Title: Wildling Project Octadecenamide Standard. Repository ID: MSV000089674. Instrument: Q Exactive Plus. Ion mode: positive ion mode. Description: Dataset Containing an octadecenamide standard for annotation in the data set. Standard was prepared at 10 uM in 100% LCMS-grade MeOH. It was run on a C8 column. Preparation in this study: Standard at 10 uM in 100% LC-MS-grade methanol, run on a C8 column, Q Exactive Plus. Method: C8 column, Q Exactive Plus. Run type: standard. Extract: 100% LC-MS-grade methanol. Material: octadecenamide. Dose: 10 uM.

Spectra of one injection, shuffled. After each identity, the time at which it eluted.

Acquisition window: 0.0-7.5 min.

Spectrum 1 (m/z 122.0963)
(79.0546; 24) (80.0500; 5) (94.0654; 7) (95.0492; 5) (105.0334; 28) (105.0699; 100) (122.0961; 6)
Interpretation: The ion is C8H12N+. Class: Benzene and substituted derivatives. It comes off at 1.3 min.
Fragment ions: m/z 122.0961 C8H12N+ precursor; m/z 105.0699 C8H9+ (NH3 lost); m/z 94.0654 C6H8N+ (C2H4 lost); m/z 80.0500 C5H6N+ (C3H6 lost); m/z 79.0546 C6H7+ (C2H5N lost)

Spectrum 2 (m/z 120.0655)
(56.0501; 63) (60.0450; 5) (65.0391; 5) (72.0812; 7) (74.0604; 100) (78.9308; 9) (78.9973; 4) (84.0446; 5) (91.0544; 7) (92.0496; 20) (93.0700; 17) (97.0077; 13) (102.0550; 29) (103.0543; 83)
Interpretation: Likely formula C4H9NO3 ([M+H]+, ion C4H10NO3+). It comes off at 2.1 min.
Ranked candidates for C4H9NO3 [M+H]+: threonine, CC(O)C(N)C(=O)O: 0.33; O=C(O)CNCCO: 0.07; none of these: 0.60
Fragment ions: m/z 102.0550 C4H8NO2+ (H2O lost); m/z 84.0446 C4H6NO+ (2 H2O lost); m/z 74.0604 C3H8NO+ (CH2O2 lost); m/z 60.0450 C2H6NO+ (C2H4O2 lost); m/z 56.0501 C3H6N+ (CH2O2 + H2O lost)

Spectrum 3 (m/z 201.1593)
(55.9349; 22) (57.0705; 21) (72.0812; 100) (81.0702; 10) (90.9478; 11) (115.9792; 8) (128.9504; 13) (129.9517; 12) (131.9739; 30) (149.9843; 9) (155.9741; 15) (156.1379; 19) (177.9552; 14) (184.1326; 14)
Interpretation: The ion is C10H21N2O2+. It comes off at 2.3 min.
Fragment ions: m/z 184.1326 C10H18NO2+ (NH3 lost); m/z 156.1379 C9H18NO+ (CH3NO lost); m/z 81.0702 C6H9+; m/z 72.0812 C4H10N+; m/z 57.0705 C4H9+

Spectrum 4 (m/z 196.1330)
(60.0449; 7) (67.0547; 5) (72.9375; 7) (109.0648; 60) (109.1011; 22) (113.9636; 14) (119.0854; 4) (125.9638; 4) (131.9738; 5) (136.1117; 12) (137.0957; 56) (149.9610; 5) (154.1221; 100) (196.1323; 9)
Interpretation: The ion is C11H18NO2+. It comes off at 2.4 min.
Fragment ions: m/z 196.1323 C11H18NO2+ precursor; m/z 154.1221 C9H16NO+ (C2H2O lost); m/z 137.0957 C9H13O+ (C2H5NO lost); m/z 136.1117 C9H14N+ (C2H4O2 lost); m/z 119.0854 C9H11+ (C2H7NO2 lost); m/z 109.1011 C8H13+ (C3H5NO2 lost); m/z 109.0648 C7H9O+ (C4H9NO lost); m/z 67.0547 C5H7+; m/z 60.0449 C2H6NO+

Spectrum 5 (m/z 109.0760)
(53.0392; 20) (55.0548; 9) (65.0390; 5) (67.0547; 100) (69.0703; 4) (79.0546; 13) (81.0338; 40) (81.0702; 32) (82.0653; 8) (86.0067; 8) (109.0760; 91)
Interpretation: Likely formula C6H8N2 ([M+H]+, ion C6H9N2+). It comes off at 1.1 min.
Ranked candidates for C6H8N2 [M+H]+: 2,5-dimethylpyrazine, Cc1cnc(C)cn1: 0.30; 2,6-dimethylpyrazine, Cc1cncc(C)n1: 0.23; none of these: 0.47
Fragment ions: m/z 109.0760 C6H9N2+ precursor; m/z 82.0653 C5H8N+ (HCN lost); m/z 67.0547 C5H7+ (CH2N2 lost); m/z 65.0390 C5H5+ (CH4N2 lost); m/z 55.0548 C4H7+ (C2H2N2 lost); m/z 53.0392 C4H5+ (C2H4N2 lost)

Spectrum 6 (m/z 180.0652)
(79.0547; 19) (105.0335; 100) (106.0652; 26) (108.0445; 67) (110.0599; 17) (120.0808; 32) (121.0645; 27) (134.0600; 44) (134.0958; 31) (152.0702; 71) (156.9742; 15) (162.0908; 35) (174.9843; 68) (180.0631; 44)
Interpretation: The ion is C9H10NO3+. It comes off at 1.9 min.
Fragment ions: m/z 152.0702 C8H10NO2+ (CO lost); m/z 134.0600 C8H8NO+ (CH2O2 lost); m/z 121.0645 C8H9O+ (CHNO2 lost); m/z 110.0599 C6H8NO+ (C3H2O2 lost); m/z 108.0445 C6H6NO+ (C3H4O2 lost); m/z 106.0652 C7H8N+ (C2H2O3 lost); m/z 105.0335 C7H5O+ (C2H5NO2 lost); m/z 79.0547 C6H7+

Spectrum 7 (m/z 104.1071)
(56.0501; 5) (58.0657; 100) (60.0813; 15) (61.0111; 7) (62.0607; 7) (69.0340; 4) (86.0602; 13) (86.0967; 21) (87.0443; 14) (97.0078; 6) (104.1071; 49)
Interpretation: The ion is C5H14NO+. Class: Organonitrogen compounds. It comes off at 1.4 min.
Fragment ions: m/z 104.1071 C5H14NO+ precursor; m/z 86.0967 C5H12N+ (H2O lost); m/z 62.0607 C2H8NO+ (C3H6 lost); m/z 60.0813 C3H10N+ (C2H4O lost); m/z 58.0657 C3H8N+ (C2H6O lost); m/z 56.0501 C3H6N+ (C2H8O lost)

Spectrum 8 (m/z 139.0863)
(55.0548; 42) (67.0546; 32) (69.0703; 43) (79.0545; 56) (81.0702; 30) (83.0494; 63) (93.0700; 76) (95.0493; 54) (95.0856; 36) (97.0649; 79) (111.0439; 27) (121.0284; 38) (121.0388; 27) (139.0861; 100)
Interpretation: The ion is C7H11N2O+. It comes off at 1.2 min.
Fragment ions: m/z 139.0861 C7H11N2O+ precursor; m/z 97.0649 C6H9O+ (CH2N2 lost); m/z 95.0493 C6H7O+ (CH4N2 lost); m/z 83.0494 C5H7O+ (C2H4N2 lost); m/z 81.0702 C6H9+ (CH2N2O lost); m/z 79.0545 C6H7+ (CH4N2O lost); m/z 69.0703 C5H9+ (C2H2N2O lost); m/z 67.0546 C5H7+ (C2H4N2O lost); m/z 55.0548 C4H7+ (C3H4N2O lost)
